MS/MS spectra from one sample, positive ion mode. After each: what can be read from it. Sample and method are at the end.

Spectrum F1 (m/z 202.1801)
202.1803|9999 C11H24NO2+ precursor; 102.0914|4777 C5H12NO+ loss of C6H12O; 62.0605|1764 C2H8NO+ loss of C9H16O; 82.9451|1300; 85.0649|327 C5H9O+ loss of C6H15NO; 123.1170|260 C9H15+ loss of C2H9NO2; 146.1176|202 C7H16NO2+ loss of C4H8
What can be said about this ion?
Putatively 4-Hydroxy-1-(2-hydroxyethyl)-2,2,6,6-tetramethylpiperidine (C11H23NO2, [M+H]+): CC1(C)CC(O)CC(C)(C)N1CCO. RT 0.3 min.

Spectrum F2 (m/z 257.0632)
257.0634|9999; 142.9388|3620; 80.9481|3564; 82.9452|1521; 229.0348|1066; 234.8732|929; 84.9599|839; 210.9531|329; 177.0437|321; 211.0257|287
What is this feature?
Unassigned. RT 0.4 min.

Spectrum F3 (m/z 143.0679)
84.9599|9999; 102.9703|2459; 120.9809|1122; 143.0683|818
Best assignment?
Unknown. RT 0.4 min.

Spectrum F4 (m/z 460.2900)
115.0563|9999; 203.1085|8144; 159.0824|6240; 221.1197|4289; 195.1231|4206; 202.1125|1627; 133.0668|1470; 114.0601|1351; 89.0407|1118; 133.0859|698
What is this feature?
Unknown. RT 0.5 min.

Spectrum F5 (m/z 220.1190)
90.0551|9999 C3H8NO2+ loss of C6H10O3; 202.1078|3377 C9H16NO4+ loss of H2O; 184.0971|2916 C9H14NO3+ loss of 2 H2O; 172.9427|2611; 190.9536|2131; 90.9767|1859; 116.0345|1703 C4H6NO3+ loss of C5H12O2; 197.9921|1489; 179.9809|1298; 124.0759|1179 C7H10NO+ loss of C2H8O4
What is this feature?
Tentative: pantothenic acid (C9H17NO5, [M+H]+), C(=O)(NCCC(=O)O)C(O)C(C)(C)CO, or a close isomer. RT 0.5 min.

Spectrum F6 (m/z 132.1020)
60.0449|9999 C2H6NO+ loss of C4H8O; 90.0914|1661 C4H12NO+ loss of C2H2O; 73.0651|1510 C4H9O+ loss of C2H5NO; 132.1020|1038 C6H14NO2+ precursor; 89.0598|648 C4H9O2+ loss of C2H5N; 59.0496|517 C3H7O+ loss of C3H7NO; 122.0193|512; 90.9033|488; 72.9374|478; 55.0547|439 C4H7+ loss of C2H7NO2
Which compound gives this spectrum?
C6H14NO2+; most likely C6H13NO2 as [M+H]+. No structure assigned. RT 0.6 min.
Candidates for C6H13NO2 [M+H]+, with the chance of each: N-(1-hydroxy-2-methylpropan-2-yl)acetamide, CC(=O)NC(C)(C)CO (0.47) | other (0.53)

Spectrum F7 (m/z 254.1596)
209.1020|9999 C8H17O6+ loss of C2H7N; 163.0965|8881 C7H15O4+ loss of C3H9NO2; 103.0391|6957 C4H7O3+ loss of C6H17NO3; 87.0442|5888 C4H7O2+ loss of C6H17NO4; 89.0598|3662 C4H9O2+ loss of C6H15NO4; 191.0913|3530 C8H15O5+ loss of C2H9NO; 133.0863|1438 C6H13O3+ loss of C4H11NO3; 77.0600|1244 C3H9O2+ loss of C7H15NO4; 60.0813|1238; 131.0706|1200 C6H11O3+ loss of C4H13NO3
Annotation?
C10H24NO6+; most likely C10H20O6 as [M+NH4]+. No structure assigned. RT 0.6 min.
Candidates for C10H20O6 [M+NH4]+, with the chance of each: ethyl 2-[2-[2-(2-hydroxyethoxy)ethoxy]ethoxy]acetate, CCOC(=O)COCCOCCOCCO (0.23) | other (0.77)

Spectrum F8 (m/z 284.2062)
239.1490|9999 C10H23O6+ loss of C2H7N; 89.0598|8007 C4H9O2+ loss of C8H21NO4; 133.0860|6005 C6H13O3+ loss of C6H17NO3; 177.1124|999; 103.0390|614 C4H7O3+ loss of C8H23NO3; 240.1523|606; 151.0968|602 C6H15O4+ loss of C6H15NO2; 164.9209|500
What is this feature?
C12H30NO6+; most likely C12H26O6 as [M+NH4]+. No structure assigned. RT 0.6 min.
Candidates for C12H26O6 [M+NH4]+, with the chance of each: 3,6,9,12,15-Pentaoxaheptadecan-1-ol, CCOCCOCCOCCOCCOCCO (0.54) | other (0.46)

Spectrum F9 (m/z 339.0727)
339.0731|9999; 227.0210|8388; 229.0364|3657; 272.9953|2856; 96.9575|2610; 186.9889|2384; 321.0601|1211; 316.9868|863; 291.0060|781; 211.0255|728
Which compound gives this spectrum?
Not annotated. RT 0.7 min.

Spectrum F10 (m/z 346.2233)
102.0915|9999 C5H12NO+; 346.2240|5766 C17H32NO6+ precursor; 123.1168|1952 C9H15+; 80.9482|773; 229.1184|504; 81.0701|479 C6H9+; 152.8107|433
Annotation?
C17H32NO6+; most likely C17H31NO6 as [M+H]+. No structure assigned. RT 0.7 min.
Candidates for C17H31NO6 [M+H]+, with the chance of each: CC1(C)CC(OC(=O)CCC(=O)OCCO)CC(C)(C)N1CCO (in silico) (0.16) | CC1(C)CC(OCCOC(=O)CCC(=O)O)CC(C)(C)N1CCO (in silico) (0.05) | other (0.79)

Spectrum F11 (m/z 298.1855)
253.1282|9999 C10H21O7+ loss of C2H7N; 103.0390|6777 C4H7O3+ loss of C8H21NO4; 131.0704|6489 C6H11O3+ loss of C6H17NO4; 133.0862|5634 C6H13O3+ loss of C6H15NO4; 207.1236|5341 C9H19O5+ loss of C3H9NO2; 89.0598|5102 C4H9O2+; 87.0442|4921 C4H7O2+; 235.1171|3242 C10H19O6+ loss of C2H9NO; 121.0861|3152 C5H13O3+ loss of C7H15NO4; 147.0653|1327 C6H11O4+ loss of C6H17NO3
Which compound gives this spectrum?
C12H28NO7+; most likely C12H24O7 as [M+NH4]+. No structure assigned. RT 0.8 min.
Candidates for C12H24O7 [M+NH4]+, with the chance of each: CCOC(=O)COCCOCCOCCOCCO (0.48) | other (0.52)

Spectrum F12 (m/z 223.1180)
103.0392|9999 C4H7O3+ loss of C5H12O3; 155.9747|3779; 89.0597|3391 C4H9O2+ loss of C5H10O4; 73.0288|3352 C3H5O2+ loss of C6H14O4; 200.9726|2839; 84.9599|2445; 177.9567|2091; 87.0442|1748 C4H7O2+ loss of C5H12O4; 133.0865|1722 C6H13O3+ loss of C3H6O3; 56.9653|917
What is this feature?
C9H19O6+; most likely C9H18O6 as [M+H]+. No structure assigned. Likely class: Carboxylic acids and derivatives. RT 0.9 min.
Candidates for C9H18O6 [M+H]+, with the chance of each: COCCOCCOCCOC(=O)CO (in silico) (0.12) | other (0.88)

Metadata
Source given for the study: environmental samples
Instrument: Q Exactive
Study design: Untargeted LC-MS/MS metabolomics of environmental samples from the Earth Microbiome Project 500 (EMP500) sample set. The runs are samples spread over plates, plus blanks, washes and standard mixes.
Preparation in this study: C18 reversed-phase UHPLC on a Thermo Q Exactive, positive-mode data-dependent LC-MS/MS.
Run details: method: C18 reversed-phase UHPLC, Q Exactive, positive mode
Dataset: EMP 500 Metabolomics
